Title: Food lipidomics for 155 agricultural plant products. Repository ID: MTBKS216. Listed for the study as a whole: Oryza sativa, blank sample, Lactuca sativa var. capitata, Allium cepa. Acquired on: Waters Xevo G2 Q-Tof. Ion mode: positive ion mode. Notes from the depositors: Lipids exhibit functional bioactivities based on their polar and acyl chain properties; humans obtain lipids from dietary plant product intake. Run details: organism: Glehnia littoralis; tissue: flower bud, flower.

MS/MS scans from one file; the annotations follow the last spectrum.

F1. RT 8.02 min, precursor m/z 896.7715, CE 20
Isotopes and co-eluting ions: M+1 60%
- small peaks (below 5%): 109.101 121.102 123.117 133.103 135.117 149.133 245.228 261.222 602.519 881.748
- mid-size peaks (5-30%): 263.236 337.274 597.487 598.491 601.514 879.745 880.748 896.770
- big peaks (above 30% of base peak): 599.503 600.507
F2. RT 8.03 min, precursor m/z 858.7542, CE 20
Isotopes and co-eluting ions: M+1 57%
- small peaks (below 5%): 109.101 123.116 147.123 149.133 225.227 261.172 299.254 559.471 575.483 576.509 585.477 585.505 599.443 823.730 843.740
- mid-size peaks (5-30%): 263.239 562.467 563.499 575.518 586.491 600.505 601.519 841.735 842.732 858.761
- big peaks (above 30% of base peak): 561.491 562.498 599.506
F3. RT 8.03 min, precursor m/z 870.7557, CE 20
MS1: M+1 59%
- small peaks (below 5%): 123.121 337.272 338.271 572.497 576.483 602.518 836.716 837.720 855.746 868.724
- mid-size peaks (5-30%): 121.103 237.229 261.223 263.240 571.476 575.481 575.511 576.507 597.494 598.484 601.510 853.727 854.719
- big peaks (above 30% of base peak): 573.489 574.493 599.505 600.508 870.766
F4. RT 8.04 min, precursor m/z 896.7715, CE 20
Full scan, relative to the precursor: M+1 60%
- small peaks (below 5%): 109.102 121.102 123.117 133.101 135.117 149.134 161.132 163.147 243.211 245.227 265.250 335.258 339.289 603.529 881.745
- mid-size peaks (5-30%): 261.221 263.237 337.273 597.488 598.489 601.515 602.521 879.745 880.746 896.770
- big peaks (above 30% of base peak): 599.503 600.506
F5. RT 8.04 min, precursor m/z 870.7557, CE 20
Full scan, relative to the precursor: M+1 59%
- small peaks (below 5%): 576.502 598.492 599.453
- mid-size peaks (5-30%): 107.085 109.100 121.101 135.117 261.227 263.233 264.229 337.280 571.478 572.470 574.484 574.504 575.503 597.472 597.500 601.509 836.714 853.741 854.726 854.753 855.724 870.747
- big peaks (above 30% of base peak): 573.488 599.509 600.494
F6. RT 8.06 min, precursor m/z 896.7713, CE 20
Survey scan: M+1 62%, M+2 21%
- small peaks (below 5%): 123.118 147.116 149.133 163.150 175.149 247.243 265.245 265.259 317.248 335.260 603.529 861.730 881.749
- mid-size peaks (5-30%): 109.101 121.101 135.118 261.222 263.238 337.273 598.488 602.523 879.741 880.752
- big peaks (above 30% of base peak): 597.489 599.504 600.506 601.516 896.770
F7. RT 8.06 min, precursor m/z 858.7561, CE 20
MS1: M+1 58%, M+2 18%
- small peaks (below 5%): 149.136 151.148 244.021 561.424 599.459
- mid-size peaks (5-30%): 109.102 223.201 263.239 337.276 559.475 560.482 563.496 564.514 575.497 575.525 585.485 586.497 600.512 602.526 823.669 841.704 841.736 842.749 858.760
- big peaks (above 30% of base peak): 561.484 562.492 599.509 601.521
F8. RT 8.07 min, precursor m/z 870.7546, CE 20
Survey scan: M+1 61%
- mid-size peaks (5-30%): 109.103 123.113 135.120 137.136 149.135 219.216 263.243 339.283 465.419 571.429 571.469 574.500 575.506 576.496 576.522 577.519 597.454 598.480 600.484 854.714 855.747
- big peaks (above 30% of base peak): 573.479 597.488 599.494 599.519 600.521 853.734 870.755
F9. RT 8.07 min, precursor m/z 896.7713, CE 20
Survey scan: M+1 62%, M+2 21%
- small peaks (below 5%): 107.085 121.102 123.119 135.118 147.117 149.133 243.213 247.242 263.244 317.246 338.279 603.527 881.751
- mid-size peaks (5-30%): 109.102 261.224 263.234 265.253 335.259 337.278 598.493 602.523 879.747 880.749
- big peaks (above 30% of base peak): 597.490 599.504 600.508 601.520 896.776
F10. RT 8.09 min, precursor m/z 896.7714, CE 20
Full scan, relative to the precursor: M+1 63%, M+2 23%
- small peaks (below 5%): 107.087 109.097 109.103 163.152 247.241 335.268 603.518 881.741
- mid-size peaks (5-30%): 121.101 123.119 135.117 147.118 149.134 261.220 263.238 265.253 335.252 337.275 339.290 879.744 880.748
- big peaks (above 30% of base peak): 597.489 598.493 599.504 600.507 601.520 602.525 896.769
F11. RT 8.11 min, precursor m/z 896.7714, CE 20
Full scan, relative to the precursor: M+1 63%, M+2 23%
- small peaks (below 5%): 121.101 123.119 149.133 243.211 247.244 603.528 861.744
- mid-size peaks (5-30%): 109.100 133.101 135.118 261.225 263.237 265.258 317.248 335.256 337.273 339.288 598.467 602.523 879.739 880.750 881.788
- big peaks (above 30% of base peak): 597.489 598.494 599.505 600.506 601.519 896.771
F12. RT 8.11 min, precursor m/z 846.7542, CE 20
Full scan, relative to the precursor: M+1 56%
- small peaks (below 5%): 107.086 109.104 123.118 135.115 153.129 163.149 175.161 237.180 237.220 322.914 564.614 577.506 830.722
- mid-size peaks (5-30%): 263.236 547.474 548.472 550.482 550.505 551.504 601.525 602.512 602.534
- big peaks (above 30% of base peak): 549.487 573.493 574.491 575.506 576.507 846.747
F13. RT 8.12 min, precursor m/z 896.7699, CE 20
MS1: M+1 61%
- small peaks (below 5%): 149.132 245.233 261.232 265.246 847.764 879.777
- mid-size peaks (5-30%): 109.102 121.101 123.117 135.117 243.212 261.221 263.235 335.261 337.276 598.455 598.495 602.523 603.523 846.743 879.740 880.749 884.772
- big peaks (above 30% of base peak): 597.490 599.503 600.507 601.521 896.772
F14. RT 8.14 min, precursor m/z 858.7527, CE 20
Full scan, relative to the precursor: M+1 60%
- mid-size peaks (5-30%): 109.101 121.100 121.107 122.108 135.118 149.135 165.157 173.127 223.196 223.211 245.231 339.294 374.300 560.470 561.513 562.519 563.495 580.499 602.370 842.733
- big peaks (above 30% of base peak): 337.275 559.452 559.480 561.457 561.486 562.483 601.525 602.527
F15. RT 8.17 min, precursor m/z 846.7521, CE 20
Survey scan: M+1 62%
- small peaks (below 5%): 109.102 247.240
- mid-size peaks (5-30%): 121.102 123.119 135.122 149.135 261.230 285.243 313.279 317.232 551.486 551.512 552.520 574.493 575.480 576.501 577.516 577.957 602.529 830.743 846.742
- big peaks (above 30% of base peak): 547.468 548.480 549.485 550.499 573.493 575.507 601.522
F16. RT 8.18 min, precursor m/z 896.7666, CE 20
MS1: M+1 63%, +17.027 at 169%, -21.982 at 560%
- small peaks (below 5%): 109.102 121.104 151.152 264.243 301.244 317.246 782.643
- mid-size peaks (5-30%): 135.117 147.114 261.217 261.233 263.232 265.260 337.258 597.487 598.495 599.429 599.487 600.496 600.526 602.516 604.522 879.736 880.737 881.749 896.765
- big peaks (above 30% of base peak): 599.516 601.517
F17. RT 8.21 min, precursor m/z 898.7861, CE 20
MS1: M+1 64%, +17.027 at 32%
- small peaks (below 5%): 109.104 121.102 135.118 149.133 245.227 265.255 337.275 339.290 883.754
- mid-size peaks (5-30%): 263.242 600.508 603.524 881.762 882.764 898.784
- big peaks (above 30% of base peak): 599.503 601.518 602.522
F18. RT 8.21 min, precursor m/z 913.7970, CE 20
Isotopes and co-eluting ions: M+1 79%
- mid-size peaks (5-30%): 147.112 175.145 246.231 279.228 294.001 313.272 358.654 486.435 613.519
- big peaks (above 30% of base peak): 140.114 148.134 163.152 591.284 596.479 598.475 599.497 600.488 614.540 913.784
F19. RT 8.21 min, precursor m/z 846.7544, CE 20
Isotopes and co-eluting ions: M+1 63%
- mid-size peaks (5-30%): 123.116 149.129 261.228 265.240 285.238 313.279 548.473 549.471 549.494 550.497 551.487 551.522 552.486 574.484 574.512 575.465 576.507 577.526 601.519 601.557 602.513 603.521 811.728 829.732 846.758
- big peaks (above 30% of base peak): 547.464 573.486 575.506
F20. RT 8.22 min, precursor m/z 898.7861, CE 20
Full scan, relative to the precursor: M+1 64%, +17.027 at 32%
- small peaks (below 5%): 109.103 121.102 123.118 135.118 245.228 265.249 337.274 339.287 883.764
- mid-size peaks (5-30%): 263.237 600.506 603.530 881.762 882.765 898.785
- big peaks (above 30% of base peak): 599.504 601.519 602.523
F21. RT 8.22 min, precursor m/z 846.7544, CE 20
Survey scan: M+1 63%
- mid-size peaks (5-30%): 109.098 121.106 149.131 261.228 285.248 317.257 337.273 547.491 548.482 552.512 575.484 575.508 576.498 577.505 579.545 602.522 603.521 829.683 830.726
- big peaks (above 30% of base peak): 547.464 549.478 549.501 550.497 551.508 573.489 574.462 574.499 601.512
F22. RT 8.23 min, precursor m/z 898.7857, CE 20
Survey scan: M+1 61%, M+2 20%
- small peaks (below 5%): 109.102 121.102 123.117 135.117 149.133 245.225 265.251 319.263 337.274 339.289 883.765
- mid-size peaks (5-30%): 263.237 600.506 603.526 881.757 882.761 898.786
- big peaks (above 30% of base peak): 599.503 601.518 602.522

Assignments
F1 (896.7715): Fragments: 879.745 C57H99O6+, 599.503 C39H67O4+, 597.487 C39H65O4+. The ion is C57H102NO6+. Class: Glycerolipids.
F2 (858.7542): The ion is C54H100NO6+. Class: Glycerolipids.
F3 (870.7557): Level 3: TG 52:5 | C55H96O6 | [M+NH4]+.
F4 (896.7715): Assigned ions: 880.746 C56H98NO6+, 879.745 C57H99O6+, 599.503 C39H67O4+, 598.489 C38H64NO4+, 597.488 C39H65O4+, 263.237 C18H31O+. The ion is C57H102NO6+. Class: Glycerolipids.
F5 (870.7557): Fragments: 599.509 C39H67O4+, 575.503 C37H67O4+, 574.484 C36H64NO4+, 573.488 C37H65O4+. The ion is C55H100NO6+. Class: Glycerolipids.
F6 (896.7713): The ion is C57H102NO6+. Class: Glycerolipids.
F7 (858.7561): Peaks explained: 841.736 C54H97O6+, 601.521 C39H69O4+, 599.509 C39H67O4+, 575.525 C34H71O6+, 559.475 C36H63O4+, 337.276 C21H37O3+. Level 3: TG 51:4 | C54H96O6 | [M+NH4]+. Sum composition; the individual chains are not resolved.
F8 (870.7546): Fragments: 600.521 C35H70NO6+, 597.488 C39H65O4+. The ion is C55H100NO6+. Class: Glycerolipids.
F9 (896.7713): Fragments: 880.749 C56H98NO6+, 879.747 C57H99O6+, 601.520 C39H69O4+, 599.504 C39H67O4+, 597.490 C39H65O4+, 261.224 C18H29O+. Lipid: TG 54:6 (C57H98O6, [M+NH4]+).
F10 (896.7714): Fragment formulas: 601.520 C39H69O4+, 599.504 C39H67O4+, 597.489 C39H65O4+. The ion is C57H102NO6+. Class: Glycerolipids.
F11 (896.7714): The ion is C57H102NO6+. Class: Glycerolipids.
F12 (846.7542): Fragment formulas: 601.525 C39H69O4+, 575.506 C37H67O4+, 574.491 C36H64NO4+, 573.493 C37H65O4+, 549.487 C35H65O4+, 547.474 C35H63O4+. The ion is C53H100NO6+. Class: Glycerolipids.
F13 (896.7699): The ion is C57H102NO6+. Class: Glycerolipids.
F14 (858.7527): The ion is C54H100NO6+. Class: Glycerolipids.
F15 (846.7521): Lipid: TG 50:3 (C53H96O6, [M+NH4]+). Only the total of carbons and double bonds is known.
F16 (896.7666): The ion is C57H102NO6+. Class: Glycerolipids.
F17 (898.7861): The ion is C57H104NO6+. Class: Glycerolipids.
F18 (913.7970): The ion is C57H105N2O6+. This ion alone may not settle the call.
F19 (846.7544): Peaks explained: 575.506 C37H67O4+, 574.484 C36H64NO4+, 573.486 C37H65O4+. The ion is C53H100NO6+. Class: Glycerolipids.
F20 (898.7861): The ion is C57H104NO6+. Class: Glycerolipids.
F21 (846.7544): The ion is C53H100NO6+. Class: Glycerolipids.
F22 (898.7857): The ion is C57H104NO6+. Class: Glycerolipids.
